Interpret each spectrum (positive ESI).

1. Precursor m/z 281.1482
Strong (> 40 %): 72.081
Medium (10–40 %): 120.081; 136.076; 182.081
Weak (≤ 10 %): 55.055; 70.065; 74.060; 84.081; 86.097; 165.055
Formula C14H20N2O4, ion [M+H]+. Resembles Val-Tyr (CC(C)C(N)C(=O)NC(Cc1ccc(O)cc1)C(=O)O) but not peak for peak; possibly an isomer. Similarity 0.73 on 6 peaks. RT = 0.6 min.
Peak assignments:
- 182.081 C9H12NO3+ loss of C5H9NO
- 165.055 C9H9O3+
- 136.076 C8H10NO+
- 72.081 C4H10N+
- 55.055 C4H7+

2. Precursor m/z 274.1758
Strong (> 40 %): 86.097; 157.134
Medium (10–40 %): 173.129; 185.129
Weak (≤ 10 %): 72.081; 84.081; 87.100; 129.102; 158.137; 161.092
Ion C12H24N3O4+, likely [M+H]+ of C12H23N3O4; structure open. RT = 0.6 min.
Peak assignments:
- 185.129 C9H17N2O2+ loss of C3H7NO2
- 173.129 C8H17N2O2+
- 161.092 C6H13N2O3+
- 157.134 C8H17N2O+
- 129.102 C6H13N2O+
- 86.097 C5H12N+
- 84.081 C5H10N+
- 72.081 C4H10N+
Possible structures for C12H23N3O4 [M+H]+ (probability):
- Ile-Ala-Ala, CCC(C)C(N)C(=O)NC(C)C(=O)NC(C)C(=O)O, p=0.15
- Leu-Ala-Ala, CC(C)CC(N)C(=O)NC(C)C(=O)NC(C)C(=O)O, p=0.11
- none of these, p=0.74

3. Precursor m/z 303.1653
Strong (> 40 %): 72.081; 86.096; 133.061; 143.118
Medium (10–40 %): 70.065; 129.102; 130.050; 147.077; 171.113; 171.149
Ion C12H23N4O5+, likely [M+H]+ of C12H22N4O5; structure open. RT = 0.4 min.
Peak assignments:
- 171.149 C9H19N2O+
- 171.113 C8H15N2O2+
- 147.077 C5H11N2O3+
- 143.118 C7H15N2O+
- 133.061 C4H9N2O3+
- 130.050 C5H8NO3+
- 129.102 C6H13N2O+
- 86.096 C5H12N+
- 72.081 C4H10N+
- 70.065 C4H8N+

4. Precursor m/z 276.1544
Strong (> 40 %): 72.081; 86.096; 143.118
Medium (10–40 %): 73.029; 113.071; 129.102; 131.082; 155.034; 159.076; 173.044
Ion C11H22N3O5+, likely [M+H]+ of C11H21N3O5; structure open. RT = 0.5 min.
Peak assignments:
- 173.044 C7H9O5+
- 159.076 C6H11N2O3+
- 143.118 C7H15N2O+
- 131.082 C5H11N2O2+
- 129.102 C6H13N2O+
- 113.071 C5H9N2O+
- 86.096 C5H12N+
- 73.029 C3H5O2+
- 72.081 C4H10N+
Possible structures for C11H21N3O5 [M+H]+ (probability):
- Gly-Ile-Ser, CCC(C)C(NC(=O)CN)C(=O)NC(CO)C(=O)O, p=0.08
- Gly-Leu-Ser, CC(C)CC(NC(=O)CN)C(=O)NC(CO)C(=O)O, p=0.04
- none of these, p=0.88

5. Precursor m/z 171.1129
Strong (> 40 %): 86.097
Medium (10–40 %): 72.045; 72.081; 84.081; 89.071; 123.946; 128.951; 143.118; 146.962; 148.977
Ion formula C8H15N2O2+; adduct and structure open. RT = 0.6 min.
Peak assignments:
- 143.118 C7H15N2O+ loss of CO
- 89.071 C3H9N2O+ loss of C5H6O
- 86.097 C5H12N+ loss of C3H3NO2
- 84.081 C5H10N+ loss of C3H5NO2
- 72.081 C4H10N+ loss of C4H5NO2
- 72.045 C3H6NO+ loss of C5H9NO
Possible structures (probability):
- Gly-Ile, CCC(C)C(NC(=O)CN)C(=O)O as [M+H-H2O]+, p=0.12
- 3-(2-methylpropyl)piperazine-2,5-dione, CC(C)CC1NC(=O)CNC1=O as [M+H]+, p=0.08
- 2-methyl-5-propan-2-yl-2,5-dihydropyrazine-3,6-diol, CC1N=C(O)C(C(C)C)N=C1O as [M+H]+, p=0.04
- CCC(C)C1NC(=O)CNC1=O as [M+H]+, p=0.04
- none of these, p=0.72

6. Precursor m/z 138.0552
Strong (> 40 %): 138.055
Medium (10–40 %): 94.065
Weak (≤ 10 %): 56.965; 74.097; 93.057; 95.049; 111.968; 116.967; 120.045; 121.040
Ion formula C7H8NO2+; adduct and structure open. RT = 0.8 min.
Peak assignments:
- 138.055 C7H8NO2+ (precursor)
- 120.045 C7H6NO+ loss of H2O
- 95.049 C6H7O+ loss of HNCO
- 94.065 C6H8N+ loss of CO2

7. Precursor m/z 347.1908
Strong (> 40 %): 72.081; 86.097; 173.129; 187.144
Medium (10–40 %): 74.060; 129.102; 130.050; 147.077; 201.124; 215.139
Ion C14H27N4O6+, likely [M+H]+ of C14H26N4O6; structure open. RT = 0.5 min.
Peak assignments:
- 215.139 C10H19N2O3+
- 201.124 C9H17N2O3+
- 187.144 C9H19N2O2+
- 173.129 C8H17N2O2+
- 147.077 C5H11N2O3+
- 130.050 C5H8NO3+
- 129.102 C6H13N2O+
- 86.097 C5H12N+
- 74.060 C3H8NO+
- 72.081 C4H10N+

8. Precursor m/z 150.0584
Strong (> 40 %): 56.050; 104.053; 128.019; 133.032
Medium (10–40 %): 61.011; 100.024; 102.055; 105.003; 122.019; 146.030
Methionine, CSCCC(N)C(=O)O; C5H11NO2S, [M+H]+. No standard was run. RT = 0.8 min.
Peak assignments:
- 133.032 C5H9O2S+ loss of NH3
- 104.053 C4H10NS+ loss of CH2O2
- 102.055 C4H8NO2+ loss of CH4S
- 61.011 C2H5S+ loss of C3H7NO2
- 56.050 C3H6N+ loss of C2H6O2S
Possible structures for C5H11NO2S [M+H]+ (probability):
- Methionine, CSCCC(N)C(=O)O, p=0.98
- none of these, p=0.02

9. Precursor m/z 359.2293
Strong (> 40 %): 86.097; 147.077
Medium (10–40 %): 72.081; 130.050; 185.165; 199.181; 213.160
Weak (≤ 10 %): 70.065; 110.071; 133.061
Ion C16H31N4O5+, likely [M+H]+ of C16H30N4O5; structure open. RT = 0.6 min.
Peak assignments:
- 213.160 C11H21N2O2+
- 199.181 C11H23N2O+
- 185.165 C10H21N2O+
- 147.077 C5H11N2O3+
- 133.061 C4H9N2O3+
- 130.050 C5H8NO3+
- 110.071 C5H8N3+
- 86.097 C5H12N+
- 72.081 C4H10N+
- 70.065 C4H8N+

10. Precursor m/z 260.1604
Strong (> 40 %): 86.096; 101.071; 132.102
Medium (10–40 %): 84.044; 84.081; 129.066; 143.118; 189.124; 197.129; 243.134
Ion C11H22N3O4+, likely [M+H]+ of C11H21N3O4; structure open. RT = 0.9 min.
Peak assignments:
- 243.134 C11H19N2O4+ loss of NH3
- 197.129 C10H17N2O2+ loss of CH5NO2
- 189.124 C8H17N2O3+ loss of C3H5NO
- 143.118 C7H15N2O+
- 132.102 C6H14NO2+
- 129.066 C5H9N2O2+
- 101.071 C4H9N2O+
- 86.096 C5H12N+
- 84.081 C5H10N+
- 84.044 C4H6NO+

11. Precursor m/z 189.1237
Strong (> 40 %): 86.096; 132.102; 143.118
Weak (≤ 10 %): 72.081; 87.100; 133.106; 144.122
Ion formula C8H17N2O3+; adduct and structure open. RT = 0.8 min.
Peak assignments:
- 143.118 C7H15N2O+ loss of CH2O2
- 132.102 C6H14NO2+ loss of C2H3NO
- 86.096 C5H12N+
- 72.081 C4H10N+

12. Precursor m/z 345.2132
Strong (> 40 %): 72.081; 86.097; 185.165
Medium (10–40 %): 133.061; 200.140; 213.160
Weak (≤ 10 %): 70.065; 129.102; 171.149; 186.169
Ion C15H29N4O5+, likely [M+H]+ of C15H28N4O5; structure open. RT = 0.6 min.
Peak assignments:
- 213.160 C11H21N2O2+
- 200.140 C9H18N3O2+
- 185.165 C10H21N2O+
- 171.149 C9H19N2O+
- 133.061 C4H9N2O3+
- 129.102 C6H13N2O+
- 86.097 C5H12N+
- 72.081 C4H10N+
- 70.065 C4H8N+

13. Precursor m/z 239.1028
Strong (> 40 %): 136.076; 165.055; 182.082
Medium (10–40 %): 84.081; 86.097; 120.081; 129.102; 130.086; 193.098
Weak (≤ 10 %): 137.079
Tentative: Gly-Tyr (C11H14N2O4, [M+H]+), C(c1ccc(O)cc1)C(NC(=O)CN)C(=O)O, or a close isomer. RT = 0.6 min.
Peak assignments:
- 193.098 C10H13N2O2+ loss of CH2O2
- 182.082 C9H12NO3+ loss of C2H3NO
- 165.055 C9H9O3+ loss of C2H6N2O
- 136.076 C8H10NO+
- 130.086 C6H12NO2+
- 120.081 C8H10N+
- 86.097 C5H12N+
- 84.081 C5H10N+

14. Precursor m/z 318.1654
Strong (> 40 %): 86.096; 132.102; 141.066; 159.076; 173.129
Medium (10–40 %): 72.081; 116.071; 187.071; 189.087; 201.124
Ion C13H24N3O6+, likely [M+H]+ of C13H23N3O6; structure open. RT = 0.9 min.
Peak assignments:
- 201.124 C9H17N2O3+
- 189.087 C7H13N2O4+
- 187.071 C7H11N2O4+
- 173.129 C8H17N2O2+
- 159.076 C6H11N2O3+
- 141.066 C6H9N2O2+
- 132.102 C6H14NO2+
- 116.071 C5H10NO2+
- 86.096 C5H12N+
- 72.081 C4H10N+

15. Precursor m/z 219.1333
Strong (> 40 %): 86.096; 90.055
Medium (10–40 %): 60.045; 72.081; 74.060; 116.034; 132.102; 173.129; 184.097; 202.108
Ion C9H19N2O4+, likely [M+H]+ of C9H18N2O4; structure open. RT = 0.8 min.
Peak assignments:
- 202.108 C9H16NO4+ loss of NH3
- 184.097 C9H14NO3+ loss of H2O + NH3
- 173.129 C8H17N2O2+ loss of CH2O2
- 132.102 C6H14NO2+ loss of C3H5NO2
- 116.034 C4H6NO3+
- 90.055 C3H8NO2+
- 86.096 C5H12N+
- 74.060 C3H8NO+
- 72.081 C4H10N+
- 60.045 C2H6NO+
Possible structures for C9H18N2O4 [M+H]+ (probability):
- Ser-Ile, CCC(C)C(NC(=O)C(N)CO)C(=O)O, p=0.08
- Serylleucine, CC(C)CC(NC(=O)C(N)CO)C(=O)O, p=0.05
- none of these, p=0.87

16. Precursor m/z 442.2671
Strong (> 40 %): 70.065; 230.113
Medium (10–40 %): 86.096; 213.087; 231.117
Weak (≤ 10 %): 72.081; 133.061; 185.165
Ion C20H36N5O6+, likely [M+H]+ of C20H35N5O6; structure open. RT = 1.0 min.
Peak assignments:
- 230.113 C9H16N3O4+
- 213.087 C9H13N2O4+
- 185.165 C10H21N2O+
- 133.061 C4H9N2O3+
- 86.096 C5H12N+
- 72.081 C4H10N+
- 70.065 C4H8N+
Possible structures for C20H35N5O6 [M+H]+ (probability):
- CC(C)CC(N)C(=O)NC(C(=O)N1CCCC1C(=O)NC(CC(N)=O)C(=O)O)C(C)C (in silico), p=0.07
- CCC(C)C(N)C(=O)NC(C(=O)N1CCCC1C(=O)NC(CC(N)=O)C(=O)O)C(C)C (in silico), p=0.04
- none of these, p=0.89

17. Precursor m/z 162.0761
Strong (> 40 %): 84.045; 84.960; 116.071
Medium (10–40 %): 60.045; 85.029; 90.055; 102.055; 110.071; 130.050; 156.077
Ion formula C6H12NO4+; adduct and structure open. RT = 0.4 min.
Peak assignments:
- 130.050 C5H8NO3+ loss of CH4O
- 116.071 C5H10NO2+ loss of CH2O2
- 102.055 C4H8NO2+ loss of C2H4O2
- 90.055 C3H8NO2+ loss of C3H4O2
- 85.029 C4H5O2+ loss of C2H7NO2
- 84.045 C4H6NO+ loss of C2H6O3
- 60.045 C2H6NO+
Possible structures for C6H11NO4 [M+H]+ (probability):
- Glutamic acid gamma methyl ester, COC(=O)CCC(N)C(=O)O, p=0.26
- COC(=O)CCC(O)C(N)=O (in silico), p=0.05
- methyl (2S)-5-amino-2-hydroxy-5-oxopentanoate, COC(=O)C(O)CCC(N)=O (in silico), p=0.03
- none of these, p=0.66

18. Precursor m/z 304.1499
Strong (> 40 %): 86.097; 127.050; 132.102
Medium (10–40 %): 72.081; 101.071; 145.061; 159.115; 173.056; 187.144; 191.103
Ion C12H22N3O6+, likely [M+H]+ of C12H21N3O6; structure open. RT = 0.7 min.
Peak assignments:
- 191.103 C7H15N2O4+
- 187.144 C9H19N2O2+
- 173.056 C6H9N2O4+
- 145.061 C5H9N2O3+
- 132.102 C6H14NO2+
- 127.050 C5H7N2O2+
- 101.071 C4H9N2O+
- 86.097 C5H12N+
- 72.081 C4H10N+
Possible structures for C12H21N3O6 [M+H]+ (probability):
- Gly-Asp-Leu, CC(C)CC(NC(=O)C(CC(=O)O)NC(=O)CN)C(=O)O, p=0.11
- Gly-Asp-Ile, CCC(C)C(NC(=O)C(CC(=O)O)NC(=O)CN)C(=O)O, p=0.11
- none of these, p=0.78

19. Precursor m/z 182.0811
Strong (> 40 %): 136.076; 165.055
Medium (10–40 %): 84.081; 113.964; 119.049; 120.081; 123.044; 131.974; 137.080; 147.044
Formula C9H11NO3, ion [M+H]+. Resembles Tyrosine (NC(Cc1ccc(O)cc1)C(=O)O) but not peak for peak; possibly an isomer. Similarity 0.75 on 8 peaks. RT = 0.7 min.
Peak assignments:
- 165.055 C9H9O3+ loss of NH3
- 147.044 C9H7O2+ loss of H2O + NH3
- 136.076 C8H10NO+ loss of CH2O2
- 123.044 C7H7O2+ loss of C2H5NO
- 119.049 C8H7O+ loss of CH5NO2

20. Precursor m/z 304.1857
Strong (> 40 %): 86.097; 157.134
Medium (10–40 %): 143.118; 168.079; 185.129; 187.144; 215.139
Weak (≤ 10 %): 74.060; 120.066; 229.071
Ion C13H26N3O5+, likely [M+H]+ of C13H25N3O5; structure open. Class: Polypeptides. RT = 0.6 min.
Peak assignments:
- 215.139 C10H19N2O3+ loss of C3H7NO2
- 187.144 C9H19N2O2+
- 185.129 C9H17N2O2+
- 168.079 C9H12O3+•
- 157.134 C8H17N2O+
- 143.118 C7H15N2O+
- 120.066 C4H10NO3+
- 86.097 C5H12N+
- 74.060 C3H8NO+
Possible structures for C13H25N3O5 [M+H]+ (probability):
- Ile-Ala-Thr, CCC(C)C(N)C(=O)NC(C)C(=O)NC(C(=O)O)C(C)O, p=0.24
- Leu-Ala-Thr, CC(C)CC(N)C(=O)NC(C)C(=O)NC(C(=O)O)C(C)O, p=0.06
- none of these, p=0.70

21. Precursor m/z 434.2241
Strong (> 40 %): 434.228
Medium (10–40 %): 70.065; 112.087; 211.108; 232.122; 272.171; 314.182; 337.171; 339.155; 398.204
Ion C17H32N5O8+, likely [M+H]+ of C17H31N5O8; structure open. Class: Carboxylic acids and derivatives. RT = 0.4 min.
Peak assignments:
- 434.228 C17H32N5O8+ (precursor)
- 398.204 C17H28N5O6+ loss of 2 H2O
- 339.155 C16H23N2O6+ loss of CH9N3O2
- 337.171 C12H25N4O7+ loss of C5H7NO
- 272.171 C11H22N5O3+
- 232.122 C13H16N2O2+•
- 211.108 C10H15N2O3+
- 112.087 C5H10N3+
- 70.065 C4H8N+

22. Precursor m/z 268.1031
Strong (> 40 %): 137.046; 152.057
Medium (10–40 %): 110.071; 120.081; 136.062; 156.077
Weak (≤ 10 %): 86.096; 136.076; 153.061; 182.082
Ion C10H14N5O4+, likely [M+H]+ of C10H13N5O4; structure open. RT = 0.5 min.
Peak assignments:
- 156.077 C6H10N3O2+
- 152.057 C5H6N5O+
- 137.046 C5H5N4O+
- 136.076 C8H10NO+
- 136.062 C5H6N5+
- 120.081 C8H10N+
- 110.071 C5H8N3+
Possible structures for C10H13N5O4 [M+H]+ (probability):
- 2'-Deoxyguanosine, N=c1nc(O)c2ncn(C3CC(O)C(CO)O3)c2[nH]1, p=0.14
- none of these, p=0.86

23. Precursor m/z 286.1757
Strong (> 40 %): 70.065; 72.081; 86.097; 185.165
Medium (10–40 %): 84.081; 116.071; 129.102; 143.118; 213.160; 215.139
Ion C13H24N3O4+, likely [M+H]+ of C13H23N3O4; structure open. RT = 0.6 min.
Peak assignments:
- 215.139 C10H19N2O3+ loss of C3H5NO
- 213.160 C11H21N2O2+ loss of C2H3NO2
- 185.165 C10H21N2O+
- 143.118 C7H15N2O+
- 129.102 C6H13N2O+
- 116.071 C5H10NO2+
- 86.097 C5H12N+
- 84.081 C5H10N+
- 72.081 C4H10N+
- 70.065 C4H8N+
Possible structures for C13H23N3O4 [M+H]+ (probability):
- Ala-Val-Pro, CC(N)C(=O)NC(C(=O)N1CCCC1C(=O)O)C(C)C, p=0.30
- none of these, p=0.70

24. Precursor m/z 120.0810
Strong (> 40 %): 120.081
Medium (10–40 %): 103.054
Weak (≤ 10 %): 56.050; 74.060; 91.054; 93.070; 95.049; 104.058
Ion formula C8H10N+; adduct and structure open. RT = 0.6 min.
Peak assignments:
- 120.081 C8H10N+ (precursor)
- 103.054 C8H7+ loss of NH3
- 93.070 C7H9+ loss of HCN
- 91.054 C7H7+ loss of CH3N

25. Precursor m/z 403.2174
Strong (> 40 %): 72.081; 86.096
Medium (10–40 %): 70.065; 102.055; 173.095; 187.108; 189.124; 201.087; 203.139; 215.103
Ion C17H31N4O7+, likely [M+H]+ of C17H30N4O7; structure open. RT = 1.0 min.
Peak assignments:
- 215.103 C9H15N2O4+
- 203.139 C9H19N2O3+
- 201.087 C8H13N2O4+
- 189.124 C8H17N2O3+
- 187.108 C8H15N2O3+
- 173.095 C10H11N3+•
- 102.055 C4H8NO2+
- 86.096 C5H12N+
- 72.081 C4H10N+
- 70.065 C4H8N+

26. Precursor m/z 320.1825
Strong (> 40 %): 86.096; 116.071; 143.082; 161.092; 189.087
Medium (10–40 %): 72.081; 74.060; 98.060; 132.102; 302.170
Ion C13H26N3O6+, likely [M+H]+ of C13H25N3O6; structure open. Class: Carboxylic acids and derivatives. RT = 0.8 min.
Peak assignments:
- 302.170 C13H24N3O5+ loss of H2O
- 189.087 C7H13N2O4+
- 161.092 C6H13N2O3+
- 143.082 C6H11N2O2+
- 132.102 C6H14NO2+
- 116.071 C5H10NO2+
- 98.060 C5H8NO+
- 86.096 C5H12N+
- 74.060 C3H8NO+
- 72.081 C4H10N+
Possible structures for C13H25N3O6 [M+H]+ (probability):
- Ser-Thr-Ile, CCC(C)C(NC(=O)C(NC(=O)C(N)CO)C(C)O)C(=O)O, p=0.11
- Ser-Thr-Leu, CC(C)CC(NC(=O)C(NC(=O)C(N)CO)C(C)O)C(=O)O, p=0.09
- none of these, p=0.80

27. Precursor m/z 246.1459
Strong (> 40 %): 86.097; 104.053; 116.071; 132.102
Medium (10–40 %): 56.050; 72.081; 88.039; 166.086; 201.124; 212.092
Ion C10H20N3O4+, likely [M+H]+ of C10H19N3O4; structure open. RT = 0.7 min.
Peak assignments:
- 201.124 C9H17N2O3+ loss of CH3NO
- 166.086 C9H12NO2+ loss of CH8N2O2
- 132.102 C6H14NO2+
- 116.071 C5H10NO2+
- 88.039 C3H6NO2+
- 86.097 C5H12N+
- 72.081 C4H10N+
- 56.050 C3H6N+
Possible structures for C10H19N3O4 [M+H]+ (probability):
- Asparaginyl-Isoleucine, CCC(C)C(NC(=O)C(N)CC(N)=O)C(=O)O, p=0.07
- Asn-Leu, CC(C)CC(NC(=O)C(N)CC(N)=O)C(=O)O, p=0.05
- none of these, p=0.88

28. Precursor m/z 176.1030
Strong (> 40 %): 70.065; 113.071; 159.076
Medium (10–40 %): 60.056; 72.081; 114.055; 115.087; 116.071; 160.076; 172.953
Formula C6H13N3O3, ion [M+H]+. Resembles Citrulline (NC(=O)NCCCC(N)C(=O)O) but not peak for peak; possibly an isomer. RT = 0.5 min.
Peak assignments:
- 159.076 C6H11N2O3+ loss of NH3
- 116.071 C5H10NO2+ loss of CH4N2O
- 115.087 C5H11N2O+ loss of CH3NO2
- 114.055 C5H8NO2+ loss of CH6N2O
- 113.071 C5H9N2O+ loss of CH5NO2
- 70.065 C4H8N+

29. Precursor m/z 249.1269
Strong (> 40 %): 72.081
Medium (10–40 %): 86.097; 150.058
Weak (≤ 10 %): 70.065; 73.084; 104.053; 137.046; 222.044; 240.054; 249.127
C10H20N2O3S, [M+H]+: CSCCC(NC(=O)C(N)C(C)C)C(=O)O or an isomer (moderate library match). RT = 0.6 min.
Peak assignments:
- 249.127 C10H21N2O3S+ (precursor)
- 150.058 C5H12NO2S+ loss of C5H9NO
- 104.053 C4H10NS+
- 86.097 C5H12N+
- 72.081 C4H10N+
- 70.065 C4H8N+

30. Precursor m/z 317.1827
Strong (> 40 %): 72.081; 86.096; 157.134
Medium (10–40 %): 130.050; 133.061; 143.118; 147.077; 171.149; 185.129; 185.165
Ion C13H25N4O5+, likely [M+H]+ of C13H24N4O5; structure open. RT = 0.5 min.
Peak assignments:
- 185.165 C10H21N2O+
- 185.129 C9H17N2O2+
- 171.149 C9H19N2O+
- 157.134 C8H17N2O+
- 147.077 C5H11N2O3+
- 143.118 C7H15N2O+
- 133.061 C4H9N2O3+
- 130.050 C5H8NO3+
- 86.096 C5H12N+
- 72.081 C4H10N+

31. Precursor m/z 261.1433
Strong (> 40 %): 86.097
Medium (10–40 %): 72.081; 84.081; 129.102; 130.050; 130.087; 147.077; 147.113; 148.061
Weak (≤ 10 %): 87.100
Formula C11H20N2O5, ion [M+H]+. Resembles Leu-Glu (CC(C)CC(N)C(=O)NC(CCC(=O)O)C(=O)O) but not peak for peak; possibly an isomer. RT = 0.4 min.
Peak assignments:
- 148.061 C5H10NO4+
- 147.113 C6H15N2O2+
- 147.077 C5H11N2O3+
- 130.087 C6H12NO2+
- 130.050 C5H8NO3+
- 129.102 C6H13N2O+
- 86.097 C5H12N+
- 84.081 C5H10N+
- 72.081 C4H10N+

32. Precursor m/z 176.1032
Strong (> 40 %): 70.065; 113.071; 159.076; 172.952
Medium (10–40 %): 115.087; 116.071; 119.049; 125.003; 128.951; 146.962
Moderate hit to Citrulline, NC(=O)NCCCC(N)C(=O)O; C6H13N3O3 as [M+H]+. The formula is firmer than the structure. RT = 0.8 min.
Peak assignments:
- 159.076 C6H11N2O3+ loss of NH3
- 116.071 C5H10NO2+ loss of CH4N2O
- 115.087 C5H11N2O+ loss of CH3NO2
- 113.071 C5H9N2O+ loss of CH5NO2
- 70.065 C4H8N+

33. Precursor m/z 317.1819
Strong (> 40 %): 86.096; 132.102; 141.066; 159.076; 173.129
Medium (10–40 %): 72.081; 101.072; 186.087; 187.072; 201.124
Ion C13H25N4O5+, likely [M+H]+ of C13H24N4O5; structure open. RT = 0.9 min.
Peak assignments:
- 201.124 C9H17N2O3+
- 187.072 C7H11N2O4+
- 186.087 C7H12N3O3+
- 173.129 C8H17N2O2+
- 159.076 C6H11N2O3+
- 141.066 C6H9N2O2+
- 132.102 C6H14NO2+
- 101.072 C4H9N2O+
- 86.096 C5H12N+
- 72.081 C4H10N+
Possible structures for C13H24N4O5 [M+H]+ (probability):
- Gln-Gly-Leu, CC(C)CC(NC(=O)CNC(=O)C(N)CCC(N)=O)C(=O)O, p=0.05
- Gln-Gly-Ile, CCC(C)C(NC(=O)CNC(=O)C(N)CCC(N)=O)C(=O)O, p=0.05
- none of these, p=0.90

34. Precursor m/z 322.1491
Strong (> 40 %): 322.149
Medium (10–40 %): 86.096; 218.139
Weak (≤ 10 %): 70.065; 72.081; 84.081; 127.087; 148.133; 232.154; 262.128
Tentative composition C13H24NO8+. RT = 0.5 min.
Peak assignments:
- 322.149 C13H24NO8+ (precursor)
- 262.128 C11H20NO6+ loss of C2H4O2
- 232.154 C11H22NO4+ loss of C2H2O4
- 218.139 C10H20NO4+
- 148.133 C7H18NO2+
- 86.096 C5H12N+
- 84.081 C5H10N+
- 72.081 C4H10N+
- 70.065 C4H8N+

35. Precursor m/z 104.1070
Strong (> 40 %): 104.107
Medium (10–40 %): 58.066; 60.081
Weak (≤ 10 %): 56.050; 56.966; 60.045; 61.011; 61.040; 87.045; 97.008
Choline, C[N+](C)(C)CCO; C5H14NO, [M]+. No standard was run. Class: Organonitrogen compounds. RT = 0.9 min.
Peak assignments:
- 104.107 C5H14NO+ (precursor)
- 60.081 C3H10N+ protonated trimethylamine
- 60.045 C2H6NO+ loss of C3H8
- 58.066 C3H8N+ dimethyliminium
- 56.050 C3H6N+ loss of C2H8O
Possible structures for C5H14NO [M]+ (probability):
- Choline, C[N+](C)(C)CCO, p=0.94
- none of these, p=0.06

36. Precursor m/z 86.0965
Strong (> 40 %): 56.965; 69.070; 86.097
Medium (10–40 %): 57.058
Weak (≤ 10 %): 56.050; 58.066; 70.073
Ion formula C5H12N+; adduct and structure open. RT = 0.4 min.
Peak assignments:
- 86.097 C5H12N+ (precursor)
- 69.070 C5H9+ loss of NH3
- 58.066 C3H8N+ loss of C2H4
- 56.050 C3H6N+ loss of C2H6
Possible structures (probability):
- 1-amino-2-methylbutan-2-ol, CCC(C)(O)CN as [M+H-H2O]+, p=0.05
- 2-methylbutan-1-imine, CCC(C)C=N as [M+H]+, p=0.05
- none of these, p=0.90

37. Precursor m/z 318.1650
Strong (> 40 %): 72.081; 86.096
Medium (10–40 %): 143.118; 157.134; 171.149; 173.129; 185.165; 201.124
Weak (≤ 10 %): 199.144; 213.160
Ion C13H24N3O6+, likely [M+H]+ of C13H23N3O6; structure open. RT = 0.5 min.
Peak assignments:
- 213.160 C11H21N2O2+
- 201.124 C9H17N2O3+
- 199.144 C10H19N2O2+
- 185.165 C10H21N2O+
- 173.129 C8H17N2O2+
- 171.149 C9H19N2O+
- 157.134 C8H17N2O+
- 143.118 C7H15N2O+
- 86.096 C5H12N+
- 72.081 C4H10N+

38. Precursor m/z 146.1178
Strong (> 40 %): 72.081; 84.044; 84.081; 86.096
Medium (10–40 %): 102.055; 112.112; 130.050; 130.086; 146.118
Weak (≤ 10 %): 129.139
Ion formula C7H16NO2+; adduct and structure open. Class: Carboxylic acids and derivatives. RT = 0.8 min.
Peak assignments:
- 146.118 C7H16NO2+ (precursor)
- 130.086 C6H12NO2+ loss of CH4
- 102.055 C4H8NO2+ loss of C3H8
- 86.096 C5H12N+ loss of C2H4O2
- 84.081 C5H10N+ loss of C2H6O2
- 84.044 C4H6NO+ loss of C3H10O
- 72.081 C4H10N+ loss of C3H6O2

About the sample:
Sample origin: Mus musculus
Instrument: Q-Exactive
Study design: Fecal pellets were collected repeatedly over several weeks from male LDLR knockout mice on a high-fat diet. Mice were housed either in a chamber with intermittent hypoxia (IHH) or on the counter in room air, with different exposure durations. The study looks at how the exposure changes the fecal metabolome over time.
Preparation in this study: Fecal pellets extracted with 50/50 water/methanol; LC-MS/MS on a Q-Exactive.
Dose: 8 weeks
Medium: high-fat diet
Extract: 50/50 water/methanol
Genotype: LDLR knockout
Treatment: intermittent hypoxia (IHH)
Cage: 1
Setting: In chamber
Latitude and longitude as deposited: 32.84 N, 117.26 W
Time: collection 4
Material: feces
Dataset: Mouse Fecal Metabolites
